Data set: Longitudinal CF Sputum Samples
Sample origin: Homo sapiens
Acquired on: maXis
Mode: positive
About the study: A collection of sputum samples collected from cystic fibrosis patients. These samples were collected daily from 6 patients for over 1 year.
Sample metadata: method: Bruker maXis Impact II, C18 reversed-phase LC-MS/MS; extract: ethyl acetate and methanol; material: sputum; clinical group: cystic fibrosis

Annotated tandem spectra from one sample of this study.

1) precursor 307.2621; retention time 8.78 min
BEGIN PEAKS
79.0565|0.309
81.0573|0.082
81.0733|0.249
91.0548|0.297 C7H7+
93.0708|0.270
95.0861|1.000 C7H11+
96.0876|0.072
97.0891|0.078
105.0703|0.134 C8H9+
107.0887|0.097
109.1007|0.314 C8H13+
109.1398|0.071
121.1014|0.142 C9H13+
131.0845|0.225 C10H11+
132.0867|0.073
133.1011|0.176 C10H13+
135.0827|0.105
135.1136|0.137
147.1140|0.181
157.0959|0.098
159.1152|0.196
173.1323|0.070
END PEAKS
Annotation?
The ion is C20H35O2+.

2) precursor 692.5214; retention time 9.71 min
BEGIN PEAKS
87.0901|0.086
124.9996|0.078 C2H6O4P+
149.1341|0.064
184.0721|1.000
185.0736|0.070
193.0833|0.080
222.1429|0.086
233.1120|0.068
235.0917|0.061
239.1292|0.058
239.2317|0.141
253.1008|0.066
309.1313|0.065
315.2746|0.066
333.1679|0.076
349.2376|0.068 C21H33O4+
369.2259|0.062
401.2241|0.071
475.3761|0.073
551.5109|0.161
552.4970|0.074 C34H66NO4+
629.3664|0.067
END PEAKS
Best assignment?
Lipid: PC 29:0 (C37H74NO8P, [M+H]+).

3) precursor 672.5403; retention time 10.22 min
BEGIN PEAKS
147.0813|0.104
181.1184|0.081
184.0704|0.151
197.0777|0.124
224.2384|0.113
236.2350|0.690
237.2426|0.174
252.2685|0.116 C17H34N+
254.2517|0.146
264.2679|1.000 C18H34N+
265.2706|0.137
266.2671|0.073
282.2764|0.233
329.1502|0.083
367.1465|0.088
444.3304|0.076 C24H46NO6+
476.4834|0.094 C32H62NO+
492.4713|0.300
533.4155|0.089
545.4460|0.073
654.5250|0.115
670.4249|0.075
END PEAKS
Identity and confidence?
Head-group and chain ions give hexosylceramide: HexCer 18:1;O2/14:0, C38H73NO8, [M+H]+. Double-bond positions are not determined.

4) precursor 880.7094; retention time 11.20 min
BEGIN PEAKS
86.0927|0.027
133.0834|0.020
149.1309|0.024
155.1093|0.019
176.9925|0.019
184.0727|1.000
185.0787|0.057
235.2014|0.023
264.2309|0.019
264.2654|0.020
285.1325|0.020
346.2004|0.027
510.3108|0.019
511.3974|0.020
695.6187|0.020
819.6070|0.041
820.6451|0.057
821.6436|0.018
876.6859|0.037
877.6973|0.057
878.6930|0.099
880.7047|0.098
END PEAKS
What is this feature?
Lipid: PC O-44:4 (C52H98NO7P, [M+H]+).

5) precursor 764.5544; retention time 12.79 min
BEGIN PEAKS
121.0741|0.050
146.9805|0.215 C2H5NaO4P+
164.0093|0.217
164.0814|0.049
184.0725|1.000
185.0743|0.145
264.9986|0.045
381.1837|0.043
389.3000|0.051
411.1927|0.048
459.2491|0.055
563.5342|0.084 C35H72NaO3+
625.5164|0.113
627.5369|0.088
703.4601|0.051
705.4835|0.196 C39H71NaO7P+ loss of C3H9N
706.4899|0.163 C39H72NaO7P+•
709.5187|0.201
719.5102|0.051
723.5124|0.066
725.5095|0.091
762.5966|0.046
END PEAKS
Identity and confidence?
The ion is C42H80NNaO7P+. Class: Glycerophospholipids. This ion alone may not settle the call.

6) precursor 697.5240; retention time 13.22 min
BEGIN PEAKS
81.0795|0.023
86.0934|0.021
135.1206|0.025
146.9839|0.200 C4H4O4P+
164.9676|0.024
209.0825|0.023
226.9558|0.039
337.2672|0.029
339.2829|0.056
346.2425|0.021
474.4601|0.042
488.8530|0.019
492.4702|0.031
514.4574|1.000 C32H61NNaO2+
515.4628|0.243
515.5286|0.025
516.4595|0.063
638.4480|0.871 C34H66NNaO6P+ loss of C3H9N
639.4565|0.360
640.4622|0.078
685.8466|0.019
697.5235|0.390 precursor
END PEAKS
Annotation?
Lipid SM 32:1;O2 (C37H75N2O6P, [M+Na]+); chains and positions are not fixed.
